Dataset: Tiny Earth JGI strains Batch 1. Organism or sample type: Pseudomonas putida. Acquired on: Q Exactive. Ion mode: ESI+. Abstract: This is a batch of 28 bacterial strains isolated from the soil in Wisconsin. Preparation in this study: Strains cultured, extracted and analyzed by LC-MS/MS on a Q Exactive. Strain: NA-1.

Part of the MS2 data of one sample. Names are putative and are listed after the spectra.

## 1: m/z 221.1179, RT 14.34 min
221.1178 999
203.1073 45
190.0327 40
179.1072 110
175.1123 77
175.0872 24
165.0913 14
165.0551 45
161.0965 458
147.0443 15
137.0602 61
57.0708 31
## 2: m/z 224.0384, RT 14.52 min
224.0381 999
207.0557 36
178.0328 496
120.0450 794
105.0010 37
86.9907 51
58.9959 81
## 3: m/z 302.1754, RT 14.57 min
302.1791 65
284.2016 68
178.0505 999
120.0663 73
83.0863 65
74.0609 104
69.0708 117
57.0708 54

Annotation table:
1 (221.1179): The ion is C13H17O3+.
Annotated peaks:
- 221.1178 C13H17O3+ (precursor)
- 203.1073 C13H15O2+ (H2O lost)
- 179.1072 C11H15O2+ (C2H2O lost)
- 175.1123 C12H15O+ (CH2O2 lost)
- 165.0551 C9H9O3+ (C4H8 lost)
- 161.0965 C11H13O+ (C2H4O2 lost)
- 137.0602 C8H9O2+ (C5H8O lost)
- 57.0708 C4H9+ (C9H8O3 lost)
2 (224.0384): Level 2: Dihydroaeruginoic acid | C10H9NO3S | [M+H]+ | O=C(O)C1CSC(c2ccccc2O)=N1.
Annotated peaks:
- 224.0381 C10H10NO3S+ (precursor)
- 178.0328 C9H8NOS+ (CH2O2 lost)
- 120.0450 C7H6NO+ (C3H4O2S lost)
- 105.0010 C3H5O2S+ (C7H5NO lost)
- 86.9907 C3H3OS+ (C7H7NO2 lost)
- 58.9959 C2H3S+ (C8H7NO3 lost)
3 (302.1754): Tentative composition C18H24NO3+.
Annotated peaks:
- 302.1791 C18H24NO3+ (precursor)
- 178.0505 C9H8NO3+ (C9H16 lost)
- 120.0663 C4H10NO3+ (C14H14 lost)
- 83.0863 C6H11+
- 74.0609 C3H8NO+
- 69.0708 C5H9+
- 57.0708 C4H9+
